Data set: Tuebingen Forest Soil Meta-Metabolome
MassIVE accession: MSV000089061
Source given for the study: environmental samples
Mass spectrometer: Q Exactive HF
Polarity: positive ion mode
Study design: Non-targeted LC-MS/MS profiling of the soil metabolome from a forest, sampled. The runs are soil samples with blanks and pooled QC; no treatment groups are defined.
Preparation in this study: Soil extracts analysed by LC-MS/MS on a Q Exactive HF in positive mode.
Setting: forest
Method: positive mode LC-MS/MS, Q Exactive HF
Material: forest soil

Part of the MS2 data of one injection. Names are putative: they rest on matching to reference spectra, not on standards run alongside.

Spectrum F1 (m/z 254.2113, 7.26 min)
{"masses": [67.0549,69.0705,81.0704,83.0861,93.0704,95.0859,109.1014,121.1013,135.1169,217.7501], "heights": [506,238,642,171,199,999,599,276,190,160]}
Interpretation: The ion is C15H28NO2+.
Peak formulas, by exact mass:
67.0549 C5H7+
69.0705 C5H9+
81.0704 C6H9+
83.0861 C6H11+
93.0704 C7H9+
95.0859 C7H11+
109.1014 C8H13+
121.1013 C9H13+
135.1169 C10H15+

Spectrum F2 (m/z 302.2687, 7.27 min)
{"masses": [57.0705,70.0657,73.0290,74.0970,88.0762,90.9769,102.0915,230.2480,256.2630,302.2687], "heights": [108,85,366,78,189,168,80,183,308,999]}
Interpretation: The ion is C17H36NO3+.
Peak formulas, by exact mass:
57.0705 C4H9+
70.0657 C4H8N+
73.0290 C3H5O2+
74.0970 C4H12N+
88.0762 C4H10NO+
102.0915 C5H12NO+
230.2480 C14H32NO+ (loss of C3H4O2)
302.2687 C17H36NO3+ (precursor)

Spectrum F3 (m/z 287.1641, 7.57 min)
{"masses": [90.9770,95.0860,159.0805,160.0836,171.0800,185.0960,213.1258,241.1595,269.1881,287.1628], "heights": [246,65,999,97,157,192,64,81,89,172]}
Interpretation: C18H23O3+; most likely C18H22O3 as [M+H]+. No structure assigned.
Chance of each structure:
Cc1ccc2c(c1)C(=O)CC1C(C)(C(=O)O)CCCC21C as [M+H]+, p=0.07
CC1(C(=O)O)CCCC2(C)c3cc(O)c(CO)cc3CCC12 as [M+H-H2O]+, p=0.04
other, p=0.89
Peak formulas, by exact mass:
95.0860 C7H11+
159.0805 C11H11O+
171.0800 C12H11O+
185.0960 C13H13O+
241.1595 C17H21O+ (loss of CH2O2)
287.1628 C18H23O3+ (precursor)

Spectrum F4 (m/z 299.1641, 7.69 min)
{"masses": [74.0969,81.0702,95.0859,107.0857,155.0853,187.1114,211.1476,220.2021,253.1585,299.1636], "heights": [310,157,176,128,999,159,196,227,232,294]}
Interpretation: The ion is C19H23O3+.
Peak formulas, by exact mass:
81.0702 C6H9+
95.0859 C7H11+
107.0857 C8H11+
155.0853 C12H11+
187.1114 C13H15O+
253.1585 C18H21O+ (loss of CH2O2)
299.1636 C19H23O3+ (precursor)

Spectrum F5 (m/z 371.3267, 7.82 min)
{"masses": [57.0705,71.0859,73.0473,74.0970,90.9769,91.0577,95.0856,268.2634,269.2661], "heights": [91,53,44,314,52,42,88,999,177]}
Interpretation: [M]+ of C21H43N2O3. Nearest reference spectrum Myristamidopropyl betaine, CCCCCCCCCCCCCC(=O)NCCC[N+](C)(C)CC(=O)O; the fit is partial, so an isomer is as likely. Chain isomers are possible.
Peak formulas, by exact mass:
57.0705 C4H9+
71.0859 C5H11+
95.0856 C7H11+
268.2634 C17H34NO+

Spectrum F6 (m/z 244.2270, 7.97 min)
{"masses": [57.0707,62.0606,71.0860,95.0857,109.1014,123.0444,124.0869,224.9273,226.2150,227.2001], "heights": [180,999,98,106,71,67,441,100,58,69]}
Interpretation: Fragments are those of a N-acylethanolamine. Mass fits NAE 12:0, C14H29NO2, as [M+H]+. The spectrum gives chain length, not branching or attachment site.
Peak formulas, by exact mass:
57.0707 C4H9+
62.0606 C2H8NO+
71.0860 C5H11+
95.0857 C7H11+
109.1014 C8H13+

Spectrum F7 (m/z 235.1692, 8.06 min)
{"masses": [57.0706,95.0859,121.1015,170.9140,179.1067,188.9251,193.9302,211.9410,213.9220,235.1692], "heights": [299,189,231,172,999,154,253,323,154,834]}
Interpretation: The ion is C15H23O2+.
Peak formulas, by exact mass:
57.0706 C4H9+
95.0859 C7H11+
121.1015 C9H13+
179.1067 C11H15O2+ (loss of C4H8)
235.1692 C15H23O2+ (precursor)

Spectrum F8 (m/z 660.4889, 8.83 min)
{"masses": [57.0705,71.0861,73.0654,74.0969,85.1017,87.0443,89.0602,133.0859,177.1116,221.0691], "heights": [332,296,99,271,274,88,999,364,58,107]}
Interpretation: The ion is C32H70NO12+. Likely class: Organooxygen compounds.
Peak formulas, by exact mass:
57.0705 C4H9+
71.0861 C5H11+
73.0654 C4H9O+
85.1017 C6H13+
87.0443 C4H7O2+
89.0602 C4H9O2+
133.0859 C6H13O3+
177.1116 C8H17O4+
221.0691 C11H11NO4+•

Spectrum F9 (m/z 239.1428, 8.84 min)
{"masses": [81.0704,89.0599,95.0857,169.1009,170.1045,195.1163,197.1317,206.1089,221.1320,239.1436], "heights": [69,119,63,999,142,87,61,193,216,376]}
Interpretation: The ion is C17H19O+.
Peak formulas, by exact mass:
81.0704 C6H9+
95.0857 C7H11+
169.1009 C13H13+ (loss of C4H6O)
206.1089 C16H14+•
239.1436 C17H19O+ (precursor)

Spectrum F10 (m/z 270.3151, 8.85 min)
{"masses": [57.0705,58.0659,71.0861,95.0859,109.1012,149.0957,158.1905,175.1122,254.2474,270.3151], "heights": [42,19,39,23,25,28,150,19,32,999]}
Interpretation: The ion is C18H40N+. Likely class: Organonitrogen compounds.
Peak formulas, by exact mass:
57.0705 C4H9+
58.0659 C3H8N+
71.0861 C5H11+
158.1905 C10H24N+
270.3151 C18H40N+ (precursor)

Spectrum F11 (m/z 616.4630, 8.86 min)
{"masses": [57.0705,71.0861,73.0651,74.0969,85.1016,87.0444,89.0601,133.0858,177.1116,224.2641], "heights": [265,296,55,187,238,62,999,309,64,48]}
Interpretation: The ion is C30H66NO11+. Likely class: Organooxygen compounds.
Peak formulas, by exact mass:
57.0705 C4H9+
71.0861 C5H11+
73.0651 C4H9O+
85.1016 C6H13+
87.0444 C4H7O2+
89.0601 C4H9O2+
133.0858 C6H13O3+
177.1116 C8H17O4+

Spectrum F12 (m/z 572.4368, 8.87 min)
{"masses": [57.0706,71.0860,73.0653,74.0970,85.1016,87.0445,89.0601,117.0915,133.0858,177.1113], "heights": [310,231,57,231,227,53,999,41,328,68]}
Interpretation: The ion is C28H62NO10+. Likely class: Organooxygen compounds.
Peak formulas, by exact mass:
57.0706 C4H9+
71.0860 C5H11+
73.0653 C4H9O+
85.1016 C6H13+
87.0445 C4H7O2+
89.0601 C4H9O2+
117.0915 C6H13O2+
133.0858 C6H13O3+

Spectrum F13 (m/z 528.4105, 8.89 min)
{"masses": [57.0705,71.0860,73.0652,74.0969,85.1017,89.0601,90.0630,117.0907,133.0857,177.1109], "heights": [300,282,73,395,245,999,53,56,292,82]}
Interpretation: The ion is C26H58NO9+.
Peak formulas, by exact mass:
57.0705 C4H9+
71.0860 C5H11+
73.0652 C4H9O+
85.1017 C6H13+
89.0601 C4H9O2+
117.0907 C6H13O2+
133.0857 C6H13O3+

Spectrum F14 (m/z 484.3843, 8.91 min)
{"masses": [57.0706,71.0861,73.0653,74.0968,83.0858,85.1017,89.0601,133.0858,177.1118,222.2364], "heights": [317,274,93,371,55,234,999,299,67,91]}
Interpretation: The ion is C24H54NO8+. Likely class: Organooxygen compounds.
Peak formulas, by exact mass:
57.0706 C4H9+
71.0861 C5H11+
73.0653 C4H9O+
83.0858 C6H11+
85.1017 C6H13+
89.0601 C4H9O2+
133.0858 C6H13O3+
177.1118 C8H17O4+

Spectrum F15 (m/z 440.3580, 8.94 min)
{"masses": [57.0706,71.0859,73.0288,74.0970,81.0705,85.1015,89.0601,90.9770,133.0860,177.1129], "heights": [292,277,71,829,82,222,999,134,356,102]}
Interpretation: The ion is C22H50NO7+. Likely class: Organooxygen compounds.
Peak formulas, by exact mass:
57.0706 C4H9+
71.0859 C5H11+
73.0288 C3H5O2+
81.0705 C6H9+
85.1015 C6H13+
89.0601 C4H9O2+
133.0860 C6H13O3+
177.1129 C8H17O4+

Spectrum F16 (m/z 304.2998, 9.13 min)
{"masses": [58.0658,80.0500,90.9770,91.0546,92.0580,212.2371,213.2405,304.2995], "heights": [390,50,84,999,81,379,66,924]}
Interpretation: [M]+ of C21H38N: Benzododecinium, CCCCCCCCCCCC[N+](C)(C)Cc1ccccc1, or an isomer much like it. Likely class: Benzene and substituted derivatives.
Chance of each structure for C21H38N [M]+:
Benzododecinium, CCCCCCCCCCCC[N+](C)(C)Cc1ccccc1, p=0.95
other, p=0.05
Peak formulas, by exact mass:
58.0658 C3H8N+
80.0500 C5H6N+
91.0546 C7H7+
212.2371 C14H30N+ (loss of C7H8)
304.2995 C21H38N+ (precursor)

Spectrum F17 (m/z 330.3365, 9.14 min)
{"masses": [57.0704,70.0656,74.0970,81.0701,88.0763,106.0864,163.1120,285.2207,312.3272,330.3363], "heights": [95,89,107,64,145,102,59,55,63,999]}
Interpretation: The ion is C20H44NO2+.
Peak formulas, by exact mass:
57.0704 C4H9+
81.0701 C6H9+
312.3272 C20H42NO+ (loss of H2O)
330.3363 C20H44NO2+ (precursor)

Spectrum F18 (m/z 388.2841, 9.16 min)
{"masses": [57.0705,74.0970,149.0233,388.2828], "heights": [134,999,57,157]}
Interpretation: Ion formula probably C24H38NO3+.
Chance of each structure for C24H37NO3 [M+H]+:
CC(C)(C)NC(=O)C1CCC2C3CCC45OC4C(=O)CCC5(C)C3CCC12C, p=0.10
CC(C)(C)NC(=O)C1CCC2C3CCC4=C(O)C(=O)CCC4(C)C3CCC12C, p=0.08
other, p=0.82
Peak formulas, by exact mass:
57.0705 C4H9+
74.0970 C4H12N+
149.0233 C8H5O3+
388.2828 C24H38NO3+ (precursor)

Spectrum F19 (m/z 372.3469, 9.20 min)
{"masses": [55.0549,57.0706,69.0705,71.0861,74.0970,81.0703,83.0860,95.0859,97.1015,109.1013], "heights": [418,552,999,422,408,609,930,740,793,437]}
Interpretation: The ion is C22H46NO3+.
Peak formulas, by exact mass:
55.0549 C4H7+
57.0706 C4H9+
69.0705 C5H9+
71.0861 C5H11+
81.0703 C6H9+
83.0860 C6H11+
95.0859 C7H11+
97.1015 C7H13+
109.1013 C8H13+

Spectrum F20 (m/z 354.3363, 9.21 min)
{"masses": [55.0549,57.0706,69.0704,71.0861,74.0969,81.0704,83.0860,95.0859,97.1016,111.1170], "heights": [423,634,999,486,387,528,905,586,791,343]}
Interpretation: The ion is C22H44NO2+.
Peak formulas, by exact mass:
55.0549 C4H7+
57.0706 C4H9+
69.0704 C5H9+
71.0861 C5H11+
74.0969 C4H12N+
81.0704 C6H9+
83.0860 C6H11+
95.0859 C7H11+
97.1016 C7H13+
111.1170 C8H15+

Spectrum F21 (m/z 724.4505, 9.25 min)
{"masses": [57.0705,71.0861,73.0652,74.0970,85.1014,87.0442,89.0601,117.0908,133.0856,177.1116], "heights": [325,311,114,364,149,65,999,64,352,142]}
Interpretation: The ion is C32H70NO14S+. Likely class: Organic sulfuric acids and derivatives.
Peak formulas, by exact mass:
57.0705 C4H9+
71.0861 C5H11+
73.0652 C4H9O+
85.1014 C6H13+
87.0442 C4H7O2+
89.0601 C4H9O2+
117.0908 C6H13O2+
133.0856 C6H13O3+

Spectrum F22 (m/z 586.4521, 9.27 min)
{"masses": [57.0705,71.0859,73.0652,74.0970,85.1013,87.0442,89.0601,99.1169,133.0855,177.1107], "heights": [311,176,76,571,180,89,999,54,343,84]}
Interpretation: The ion is C29H64NO10+.
Peak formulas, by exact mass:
57.0705 C4H9+
71.0859 C5H11+
73.0652 C4H9O+
85.1013 C6H13+
87.0442 C4H7O2+
89.0601 C4H9O2+
99.1169 C7H15+
133.0855 C6H13O3+

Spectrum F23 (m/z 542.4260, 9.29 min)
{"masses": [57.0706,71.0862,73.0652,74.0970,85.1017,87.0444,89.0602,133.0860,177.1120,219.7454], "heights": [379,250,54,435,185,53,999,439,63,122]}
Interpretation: The ion is C27H60NO9+. Likely class: Organooxygen compounds.
Peak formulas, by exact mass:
57.0706 C4H9+
71.0862 C5H11+
73.0652 C4H9O+
85.1017 C6H13+
87.0444 C4H7O2+
89.0602 C4H9O2+
133.0860 C6H13O3+
177.1120 C8H17O4+

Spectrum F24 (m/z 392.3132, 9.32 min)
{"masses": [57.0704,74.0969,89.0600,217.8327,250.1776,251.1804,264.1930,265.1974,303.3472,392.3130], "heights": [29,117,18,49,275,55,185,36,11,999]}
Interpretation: The ion is C22H43NNaO3+. This ion alone may not settle the call.
Peak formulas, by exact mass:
57.0704 C4H9+
74.0969 C4H12N+
250.1776 C13H25NNaO2+
392.3130 C22H43NNaO3+ (precursor)

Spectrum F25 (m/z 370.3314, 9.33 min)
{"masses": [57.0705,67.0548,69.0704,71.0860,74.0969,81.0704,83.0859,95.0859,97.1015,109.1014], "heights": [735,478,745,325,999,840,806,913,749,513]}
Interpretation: The ion is C22H44NO3+.
Peak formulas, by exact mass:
57.0705 C4H9+
67.0548 C5H7+
69.0704 C5H9+
71.0860 C5H11+
81.0704 C6H9+
83.0859 C6H11+
95.0859 C7H11+
97.1015 C7H13+
109.1014 C8H13+

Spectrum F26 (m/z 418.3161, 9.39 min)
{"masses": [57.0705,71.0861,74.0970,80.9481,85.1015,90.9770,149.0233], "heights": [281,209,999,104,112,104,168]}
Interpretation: The ion is C22H44NO6+.
Peak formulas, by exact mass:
57.0705 C4H9+
71.0861 C5H11+
74.0970 C4H12N+
85.1015 C6H13+
149.0233 C8H5O3+

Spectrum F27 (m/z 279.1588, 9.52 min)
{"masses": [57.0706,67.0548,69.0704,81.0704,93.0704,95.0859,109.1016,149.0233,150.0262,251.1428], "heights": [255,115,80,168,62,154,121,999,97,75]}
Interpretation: Tentative: Dibutyl phthalate (C16H22O4, [M+H]+), CCCCOC(=O)c1ccccc1C(=O)OCCCC, or a close isomer.
Peak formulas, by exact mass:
57.0706 C4H9+
67.0548 C5H7+
69.0704 C5H9+
81.0704 C6H9+
95.0859 C7H11+
109.1016 C8H13+
149.0233 C8H5O3+

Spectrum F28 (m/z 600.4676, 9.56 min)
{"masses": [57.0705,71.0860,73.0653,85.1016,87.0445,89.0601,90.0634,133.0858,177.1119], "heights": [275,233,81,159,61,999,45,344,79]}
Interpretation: Polidocanol, C30H62O10, [M+NH4]+, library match (level 2). SMILES CCCCCCCCCCCCOCCOCCOCCOCCOCCOCCOCCOCCOCCO Chain, branch and double-bond positions are not determined. Class: Organic oxygen compounds > Organooxygen compounds.
Peak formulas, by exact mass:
57.0705 C4H9+
71.0860 C5H11+
73.0653 C4H9O+
85.1016 C6H13+
87.0445 C4H7O2+
89.0601 C4H9O2+
133.0858 C6H13O3+
177.1119 C8H17O4+

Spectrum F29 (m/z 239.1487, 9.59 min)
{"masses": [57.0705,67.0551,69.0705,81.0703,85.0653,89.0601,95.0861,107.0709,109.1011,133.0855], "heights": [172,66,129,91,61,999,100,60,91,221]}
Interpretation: The ion is C10H23O6+. Likely class: Organooxygen compounds. May be an in-source fragment.
Peak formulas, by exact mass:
57.0705 C4H9+
67.0551 C5H7+
69.0705 C5H9+
81.0703 C6H9+
85.0653 C5H9O+
89.0601 C4H9O2+
95.0861 C7H11+
107.0709 C4H11O3+
109.1011 C8H13+
133.0855 C6H13O3+

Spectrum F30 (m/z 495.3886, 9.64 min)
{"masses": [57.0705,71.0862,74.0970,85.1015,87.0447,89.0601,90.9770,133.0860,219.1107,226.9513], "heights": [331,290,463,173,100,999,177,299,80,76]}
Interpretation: C26H55O8+; most likely C26H54O8 as [M+H]+. No structure assigned. Likely class: Organooxygen compounds.
Chance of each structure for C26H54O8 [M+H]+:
Dodecylheptaglycol, CCCCCCCCCCCCOCCOCCOCCOCCOCCOCCOCCO, p=0.48
other, p=0.52
Peak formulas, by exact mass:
57.0705 C4H9+
71.0862 C5H11+
85.1015 C6H13+
87.0447 C4H7O2+
89.0601 C4H9O2+
133.0860 C6H13O3+
